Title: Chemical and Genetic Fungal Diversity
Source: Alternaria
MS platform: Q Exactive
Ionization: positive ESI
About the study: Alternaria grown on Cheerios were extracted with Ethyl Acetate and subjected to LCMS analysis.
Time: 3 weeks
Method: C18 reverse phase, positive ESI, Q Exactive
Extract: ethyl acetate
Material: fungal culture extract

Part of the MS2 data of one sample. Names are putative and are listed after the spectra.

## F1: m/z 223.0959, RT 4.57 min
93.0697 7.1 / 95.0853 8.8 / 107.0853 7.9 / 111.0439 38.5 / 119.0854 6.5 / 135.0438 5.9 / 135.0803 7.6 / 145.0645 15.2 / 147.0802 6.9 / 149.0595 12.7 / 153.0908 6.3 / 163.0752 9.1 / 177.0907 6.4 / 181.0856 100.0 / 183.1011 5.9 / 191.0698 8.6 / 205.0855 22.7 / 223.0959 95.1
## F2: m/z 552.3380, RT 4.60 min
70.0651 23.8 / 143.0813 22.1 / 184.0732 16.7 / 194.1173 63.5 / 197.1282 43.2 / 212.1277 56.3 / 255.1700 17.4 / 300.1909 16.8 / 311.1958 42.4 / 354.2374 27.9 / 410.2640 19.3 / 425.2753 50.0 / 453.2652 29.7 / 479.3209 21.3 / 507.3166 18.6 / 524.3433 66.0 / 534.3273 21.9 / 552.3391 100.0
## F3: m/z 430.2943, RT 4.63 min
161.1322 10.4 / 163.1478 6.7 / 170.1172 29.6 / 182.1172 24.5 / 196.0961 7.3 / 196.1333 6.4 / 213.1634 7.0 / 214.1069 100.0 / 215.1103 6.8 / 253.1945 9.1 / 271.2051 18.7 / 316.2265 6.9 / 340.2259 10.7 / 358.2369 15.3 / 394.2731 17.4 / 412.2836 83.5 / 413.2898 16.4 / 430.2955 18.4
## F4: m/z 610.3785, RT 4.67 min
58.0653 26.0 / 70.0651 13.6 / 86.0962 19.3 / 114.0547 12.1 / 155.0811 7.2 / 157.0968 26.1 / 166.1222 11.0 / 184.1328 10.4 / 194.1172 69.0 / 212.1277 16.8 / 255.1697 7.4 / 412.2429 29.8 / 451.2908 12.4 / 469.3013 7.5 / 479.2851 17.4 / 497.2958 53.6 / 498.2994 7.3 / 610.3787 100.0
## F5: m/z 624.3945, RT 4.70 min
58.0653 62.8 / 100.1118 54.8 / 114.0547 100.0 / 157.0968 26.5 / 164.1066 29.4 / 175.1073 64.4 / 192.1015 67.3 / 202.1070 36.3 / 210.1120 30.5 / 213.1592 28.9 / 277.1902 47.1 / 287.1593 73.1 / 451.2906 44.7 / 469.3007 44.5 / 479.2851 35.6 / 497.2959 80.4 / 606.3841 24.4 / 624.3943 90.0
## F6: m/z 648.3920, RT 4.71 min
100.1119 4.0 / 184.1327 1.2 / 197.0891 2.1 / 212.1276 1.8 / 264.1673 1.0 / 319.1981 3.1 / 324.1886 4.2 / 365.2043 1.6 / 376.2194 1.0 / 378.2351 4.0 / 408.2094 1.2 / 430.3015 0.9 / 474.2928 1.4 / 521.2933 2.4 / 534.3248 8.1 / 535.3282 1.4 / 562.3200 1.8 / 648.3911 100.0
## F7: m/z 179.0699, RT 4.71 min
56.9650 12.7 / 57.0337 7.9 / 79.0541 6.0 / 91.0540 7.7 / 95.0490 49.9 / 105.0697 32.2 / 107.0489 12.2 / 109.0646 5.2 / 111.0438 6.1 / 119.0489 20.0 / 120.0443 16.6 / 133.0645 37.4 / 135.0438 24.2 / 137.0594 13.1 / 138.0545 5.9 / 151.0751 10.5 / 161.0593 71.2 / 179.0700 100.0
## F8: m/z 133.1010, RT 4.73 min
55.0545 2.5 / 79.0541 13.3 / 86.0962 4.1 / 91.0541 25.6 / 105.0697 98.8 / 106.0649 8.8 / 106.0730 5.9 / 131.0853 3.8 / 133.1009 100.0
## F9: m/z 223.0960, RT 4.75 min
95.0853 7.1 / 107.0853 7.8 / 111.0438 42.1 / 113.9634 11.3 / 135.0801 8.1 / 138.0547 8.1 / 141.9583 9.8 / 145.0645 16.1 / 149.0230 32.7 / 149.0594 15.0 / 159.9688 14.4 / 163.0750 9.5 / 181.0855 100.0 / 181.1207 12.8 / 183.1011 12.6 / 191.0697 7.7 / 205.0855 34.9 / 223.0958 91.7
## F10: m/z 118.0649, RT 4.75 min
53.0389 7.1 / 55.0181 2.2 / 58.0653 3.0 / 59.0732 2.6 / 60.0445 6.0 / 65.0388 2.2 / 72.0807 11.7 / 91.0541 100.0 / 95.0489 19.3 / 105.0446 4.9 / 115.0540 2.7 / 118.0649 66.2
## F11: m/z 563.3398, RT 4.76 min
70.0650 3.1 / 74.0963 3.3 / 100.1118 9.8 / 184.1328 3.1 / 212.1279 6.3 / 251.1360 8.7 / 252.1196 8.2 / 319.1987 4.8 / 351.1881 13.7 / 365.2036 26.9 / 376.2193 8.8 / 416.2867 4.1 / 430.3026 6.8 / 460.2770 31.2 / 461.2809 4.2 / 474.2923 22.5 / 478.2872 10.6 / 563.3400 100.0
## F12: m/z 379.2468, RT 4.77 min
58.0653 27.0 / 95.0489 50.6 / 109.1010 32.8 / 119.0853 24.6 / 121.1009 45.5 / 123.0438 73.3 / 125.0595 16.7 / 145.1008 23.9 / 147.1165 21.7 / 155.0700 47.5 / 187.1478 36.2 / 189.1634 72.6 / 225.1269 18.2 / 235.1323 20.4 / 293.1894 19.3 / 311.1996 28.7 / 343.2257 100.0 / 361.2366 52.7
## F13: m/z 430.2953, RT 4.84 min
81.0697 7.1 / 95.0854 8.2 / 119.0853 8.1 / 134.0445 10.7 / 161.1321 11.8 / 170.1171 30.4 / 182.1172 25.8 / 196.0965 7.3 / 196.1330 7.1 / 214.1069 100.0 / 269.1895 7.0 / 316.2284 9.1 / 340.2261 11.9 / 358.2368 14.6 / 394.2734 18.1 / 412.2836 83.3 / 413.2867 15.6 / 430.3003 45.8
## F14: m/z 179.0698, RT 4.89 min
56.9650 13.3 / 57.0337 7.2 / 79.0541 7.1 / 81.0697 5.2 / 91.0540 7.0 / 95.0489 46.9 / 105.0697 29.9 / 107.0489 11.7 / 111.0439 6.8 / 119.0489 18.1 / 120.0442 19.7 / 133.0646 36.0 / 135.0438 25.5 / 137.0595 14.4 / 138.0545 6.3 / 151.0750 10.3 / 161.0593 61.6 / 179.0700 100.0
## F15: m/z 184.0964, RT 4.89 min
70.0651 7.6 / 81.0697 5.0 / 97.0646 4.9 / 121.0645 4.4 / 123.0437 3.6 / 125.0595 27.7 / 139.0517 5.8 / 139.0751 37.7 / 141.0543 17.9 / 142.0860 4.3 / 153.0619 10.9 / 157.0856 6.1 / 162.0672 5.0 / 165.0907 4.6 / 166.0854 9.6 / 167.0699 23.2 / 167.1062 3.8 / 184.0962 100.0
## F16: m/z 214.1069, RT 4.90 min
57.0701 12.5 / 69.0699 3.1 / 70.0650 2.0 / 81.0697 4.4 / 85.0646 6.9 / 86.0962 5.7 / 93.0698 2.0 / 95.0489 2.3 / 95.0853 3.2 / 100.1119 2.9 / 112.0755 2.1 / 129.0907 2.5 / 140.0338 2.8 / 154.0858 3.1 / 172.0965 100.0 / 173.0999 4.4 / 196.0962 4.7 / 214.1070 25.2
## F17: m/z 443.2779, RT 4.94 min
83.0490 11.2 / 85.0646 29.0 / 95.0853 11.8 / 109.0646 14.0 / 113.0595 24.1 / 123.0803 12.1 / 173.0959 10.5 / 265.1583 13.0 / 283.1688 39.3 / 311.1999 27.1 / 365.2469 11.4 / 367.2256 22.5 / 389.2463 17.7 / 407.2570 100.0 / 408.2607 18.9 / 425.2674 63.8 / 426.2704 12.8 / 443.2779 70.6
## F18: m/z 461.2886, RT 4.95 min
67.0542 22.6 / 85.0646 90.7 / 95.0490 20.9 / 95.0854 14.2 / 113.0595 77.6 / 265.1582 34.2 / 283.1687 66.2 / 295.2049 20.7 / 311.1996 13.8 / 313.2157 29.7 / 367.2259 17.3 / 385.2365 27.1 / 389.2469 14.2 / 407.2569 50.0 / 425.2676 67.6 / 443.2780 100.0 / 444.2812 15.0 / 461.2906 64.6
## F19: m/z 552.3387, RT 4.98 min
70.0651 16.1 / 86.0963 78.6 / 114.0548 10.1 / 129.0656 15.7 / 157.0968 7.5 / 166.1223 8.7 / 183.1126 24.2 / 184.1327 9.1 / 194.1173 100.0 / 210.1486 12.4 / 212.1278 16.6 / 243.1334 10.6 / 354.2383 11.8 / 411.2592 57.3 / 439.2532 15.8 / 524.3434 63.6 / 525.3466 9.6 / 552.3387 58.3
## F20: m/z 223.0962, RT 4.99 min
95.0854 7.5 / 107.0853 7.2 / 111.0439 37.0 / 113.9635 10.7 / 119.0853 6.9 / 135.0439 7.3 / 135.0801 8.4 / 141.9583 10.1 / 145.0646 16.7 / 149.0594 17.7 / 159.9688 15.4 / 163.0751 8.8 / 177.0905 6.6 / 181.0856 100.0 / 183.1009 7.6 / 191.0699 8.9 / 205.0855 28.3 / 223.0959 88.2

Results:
F1 (223.0959): Ion formula C12H15O4+; adduct and structure open.
Peaks:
- 223.0959 precursor
- 205.0855 C12H13O3+
- 191.0698 C11H11O3+
- 181.0856 C10H13O3+
- 177.0907 C11H13O2+
- 163.0752 C10H11O2+
- 153.0908 C9H13O2+
- 149.0595 C9H9O2+
- 147.0802 C10H11O+
- 145.0645 C10H9O+
- 135.0803 C9H11O+
- 135.0438 C8H7O2+
- 119.0854 C9H11+
- 111.0439 C6H7O2+
- 107.0853 C8H11+
- 95.0853 C7H11+
- 93.0697 C7H9+
F2 (552.3380): Ion C27H46N5O7+, likely [M+H]+ of C27H45N5O7; structure open. Likely class: Peptidomimetics.
Peaks:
- 552.3391 precursor
- 534.3273 C27H44N5O6+
- 524.3433 C26H46N5O6+
- 507.3166 C26H43N4O6+
- 479.3209 C25H43N4O5+
- 425.2753 C21H37N4O5+
- 410.2640 C21H36N3O5+
- 354.2374 C18H32N3O4+
- 311.1958 C16H27N2O4+
- 300.1909 C14H26N3O4+
- 255.1700 C13H23N2O3+
- 212.1277 C11H18NO3+
- 197.1282 C10H17N2O2+
- 194.1173 C11H16NO2+
- 143.0813 C6H11N2O2+
- 70.0651 C4H8N+
F3 (430.2943): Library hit: CCC(C)c1c(O)c(C(=O)C2C3C(C)CC(C)CC3C=CC2C2(C)OC2C)c(O)n1C; C26H39NO4; [M+H]+.
Peaks:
- 430.2955 precursor
- 412.2836 C26H38NO3+
- 394.2731 C26H36NO2+
- 358.2369 C22H32NO3+
- 340.2259 C22H30NO2+
- 316.2265 C20H30NO2+
- 214.1069 C10H16NO4+
- 213.1634 C16H21+
- 196.1333 C11H18NO2+
- 196.0961 C10H14NO3+
- 182.1172 C10H16NO2+
- 170.1172 C9H16NO2+
- 163.1478 C12H19+
- 161.1322 C12H17+
F4 (610.3785): Ion C30H52N5O8+, likely [M+H]+ of C30H51N5O8; structure open. Likely class: Peptidomimetics. Estimated probability 0.99.
Peaks:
- 610.3787 precursor
- 497.2958 C24H41N4O7+
- 479.2851 C24H39N4O6+
- 469.3013 C23H41N4O6+
- 451.2908 C23H39N4O5+
- 412.2429 C20H34N3O6+
- 255.1697 C13H23N2O3+
- 212.1277 C11H18NO3+
- 194.1172 C11H16NO2+
- 184.1328 C10H18NO2+
- 166.1222 C10H16NO+
- 157.0968 C7H13N2O2+
- 155.0811 C7H11N2O2+
- 114.0547 C5H8NO2+
- 86.0962 C5H12N+
- 70.0651 C4H8N+
- 58.0653 C3H8N+
F5 (624.3945): Ion C31H54N5O8+, likely [M+H]+ of C31H53N5O8; structure open. Likely class: Peptidomimetics. Estimated probability 1.00.
Structure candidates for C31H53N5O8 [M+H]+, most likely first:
- CCC(C)C1NC(=O)C2CCCN2C(=O)C(CC(C)(C)O)OC(=O)CCNC(=O)C(C)N(C)C(=O)C(C(C)CC)N(C)C1=O (0.43)
- other (0.57)
Peaks:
- 624.3943 precursor
- 606.3841 C31H52N5O7+
- 497.2959 C24H41N4O7+
- 479.2851 C24H39N4O6+
- 469.3007 C23H41N4O6+
- 451.2906 C23H39N4O5+
- 287.1593 C13H23N2O5+
- 277.1902 C16H25N2O2+
- 213.1592 C11H21N2O2+
- 210.1120 C11H16NO3+
- 202.1070 C9H16NO4+
- 192.1015 C11H14NO2+
- 175.1073 C7H15N2O3+
- 164.1066 C10H14NO+
- 157.0968 C7H13N2O2+
- 114.0547 C5H8NO2+
- 100.1118 C6H14N+
- 58.0653 C3H8N+
F6 (648.3920): Ion C31H55N5NaO8+, likely [M+Na]+ of C31H55N5O8; structure open. Likely class: Peptidomimetics. Estimated probability 0.97.
Peaks:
- 648.3911 precursor
- 562.3200 C26H45N5NaO7+
- 534.3248 C25H45N5NaO6+
- 521.2933 C24H42N4NaO7+
- 430.3015 C20H40N5O5+
- 365.2043 C17H30N2NaO5+
- 324.1886 C14H27N3NaO4+
- 264.1673 C12H23N3NaO2+
- 212.1276 C11H18NO3+
- 197.0891 C7H14N2NaO3+
- 184.1327 C10H18NO2+
- 100.1119 C6H14N+
F7 (179.0699): Ion formula C10H11O3+; adduct and structure open.
Peaks:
- 179.0700 precursor
- 161.0593 C10H9O2+
- 151.0751 C9H11O2+
- 137.0594 C8H9O2+
- 135.0438 C8H7O2+
- 133.0645 C9H9O+
- 119.0489 C8H7O+
- 111.0438 C6H7O2+
- 109.0646 C7H9O+
- 107.0489 C7H7O+
- 105.0697 C8H9+
- 95.0490 C6H7O+
- 91.0540 C7H7+
- 79.0541 C6H7+
- 57.0337 C3H5O+
F8 (133.1010): Ion formula C10H13+; adduct and structure open. Estimated probability 1.00.
Peaks:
- 133.1009 precursor
- 105.0697 C8H9+
- 91.0541 C7H7+
- 79.0541 C6H7+
F9 (223.0960): Ion formula C12H15O4+; adduct and structure open. Estimated probability 1.00.
Peaks:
- 223.0958 precursor
- 205.0855 C12H13O3+
- 191.0697 C11H11O3+
- 181.0855 C10H13O3+
- 163.0750 C10H11O2+
- 149.0594 C9H9O2+
- 149.0230 C8H5O3+
- 145.0645 C10H9O+
- 135.0801 C9H11O+
- 111.0438 C6H7O2+
- 107.0853 C8H11+
- 95.0853 C7H11+
F10 (118.0649): Ion formula C8H8N+; adduct and structure open.
Peaks:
- 118.0649 precursor
- 91.0541 C7H7+
- 53.0389 C4H5+
F11 (563.3398): Ion C27H48N4NaO7+, likely [M+Na]+ of C27H48N4O7; structure open.
Peaks:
- 563.3400 precursor
- 478.2872 C23H41N3NaO6+
- 474.2923 C24H41N3NaO5+
- 460.2770 C23H39N3NaO5+
- 430.3026 C23H41N3NaO3+
- 416.2867 C22H39N3NaO3+
- 376.2193 C18H31N3NaO4+
- 351.1881 C16H28N2NaO5+
- 319.1987 C16H28N2NaO3+
- 252.1196 C11H19NNaO4+
- 251.1360 C11H20N2NaO3+
- 212.1279 C11H18NO3+
- 184.1328 C10H18NO2+
- 100.1118 C6H14N+
- 74.0963 C4H12N+
- 70.0650 C4H8N+
F12 (379.2468): Ion formula C22H35O5+; adduct and structure open. Likely class: Prenol lipids. Estimated probability 1.00.
Peaks:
- 361.2366 C22H33O4+
- 343.2257 C22H31O3+
- 311.1996 C21H27O2+
- 293.1894 C21H25O+
- 235.1323 C14H19O3+
- 189.1634 C14H21+
- 187.1478 C14H19+
- 155.0700 C8H11O3+
- 147.1165 C11H15+
- 145.1008 C11H13+
- 125.0595 C7H9O2+
- 123.0438 C7H7O2+
- 121.1009 C9H13+
- 119.0853 C9H11+
- 109.1010 C8H13+
- 95.0489 C6H7O+
F13 (430.2953): [M+H]+ of C26H39NO4; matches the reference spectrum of CCC(C)c1c(O)c(C(=O)C2C3C(C)CC(C)CC3C=CC2C2(C)OC2C)c(O)n1C.
Peaks:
- 412.2836 C26H38NO3+
- 394.2734 C26H36NO2+
- 358.2368 C22H32NO3+
- 340.2261 C22H30NO2+
- 214.1069 C10H16NO4+
- 196.1330 C11H18NO2+
- 196.0965 C10H14NO3+
- 182.1172 C10H16NO2+
- 170.1171 C9H16NO2+
- 161.1321 C12H17+
- 119.0853 C9H11+
- 95.0854 C7H11+
- 81.0697 C6H9+
F14 (179.0698): Ion C10H11O3+, likely [M+H]+ of C10H10O3; structure open. Estimated probability 0.86.
Peaks:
- 179.0700 precursor
- 161.0593 C10H9O2+
- 151.0750 C9H11O2+
- 137.0595 C8H9O2+
- 135.0438 C8H7O2+
- 133.0646 C9H9O+
- 119.0489 C8H7O+
- 111.0439 C6H7O2+
- 107.0489 C7H7O+
- 105.0697 C8H9+
- 95.0489 C6H7O+
- 91.0540 C7H7+
- 81.0697 C6H9+
- 79.0541 C6H7+
- 57.0337 C3H5O+
F15 (184.0964): Ion C9H14NO3+, likely [M+H]+ of C9H13NO3; structure open.
Structure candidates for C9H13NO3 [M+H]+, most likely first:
- 3-Aipta, CC(=O)C1=C(O)C(C(C)C)NC1=O (0.19)
- other (0.81)
Peaks:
- 184.0962 precursor
- 167.0699 C9H11O3+
- 166.0854 C9H12NO2+
- 157.0856 C8H13O3+
- 142.0860 C7H12NO2+
- 141.0543 C7H9O3+
- 139.0751 C8H11O2+
- 125.0595 C7H9O2+
- 123.0437 C7H7O2+
- 121.0645 C8H9O+
- 97.0646 C6H9O+
- 81.0697 C6H9+
- 70.0651 C4H8N+
F16 (214.1069): Ion formula C10H16NO4+; adduct and structure open.
Peaks:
- 214.1070 precursor
- 196.0962 C10H14NO3+
- 172.0965 C8H14NO3+
- 86.0962 C5H12N+
- 85.0646 C5H9O+
- 81.0697 C6H9+
- 57.0701 C4H9+
F17 (443.2779): Ion formula C27H39O5+; adduct and structure open.
Peaks:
- 443.2779 precursor
- 425.2674 C27H37O4+
- 407.2570 C27H35O3+
- 389.2463 C27H33O2+
- 367.2256 C24H31O3+
- 365.2469 C25H33O2+
- 311.1999 C21H27O2+
- 283.1688 C19H23O2+
- 265.1583 C19H21O+
- 173.0959 C12H13O+
- 123.0803 C8H11O+
- 113.0595 C6H9O2+
- 109.0646 C7H9O+
- 95.0853 C7H11+
- 85.0646 C5H9O+
- 83.0490 C5H7O+
F18 (461.2886): Ion formula C27H41O6+; adduct and structure open.
Peaks:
- 461.2906 precursor
- 443.2780 C27H39O5+
- 425.2676 C27H37O4+
- 407.2569 C27H35O3+
- 389.2469 C27H33O2+
- 385.2365 C24H33O4+
- 367.2259 C24H31O3+
- 313.2157 C21H29O2+
- 311.1996 C21H27O2+
- 295.2049 C21H27O+
- 283.1687 C19H23O2+
- 113.0595 C6H9O2+
- 95.0854 C7H11+
- 95.0490 C6H7O+
- 85.0646 C5H9O+
- 67.0542 C5H7+
F19 (552.3387): Ion C27H46N5O7+, likely [M+H]+ of C27H45N5O7; structure open. Likely class: Peptidomimetics.
Peaks:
- 552.3387 precursor
- 524.3434 C26H46N5O6+
- 439.2532 C21H35N4O6+
- 411.2592 C20H35N4O5+
- 354.2383 C18H32N3O4+
- 243.1334 C11H19N2O4+
- 212.1278 C11H18NO3+
- 210.1486 C12H20NO2+
- 194.1173 C11H16NO2+
- 184.1327 C10H18NO2+
- 183.1126 C9H15N2O2+
- 166.1223 C10H16NO+
- 157.0968 C7H13N2O2+
- 129.0656 C5H9N2O2+
- 114.0548 C5H8NO2+
- 86.0963 C5H12N+
- 70.0651 C4H8N+
F20 (223.0962): Ion formula C12H15O4+; adduct and structure open. Estimated probability 1.00.
Peaks:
- 223.0959 precursor
- 205.0855 C12H13O3+
- 191.0699 C11H11O3+
- 181.0856 C10H13O3+
- 177.0905 C11H13O2+
- 163.0751 C10H11O2+
- 149.0594 C9H9O2+
- 145.0646 C10H9O+
- 135.0801 C9H11O+
- 135.0439 C8H7O2+
- 119.0853 C9H11+
- 111.0439 C6H7O2+
- 107.0853 C8H11+
- 95.0854 C7H11+
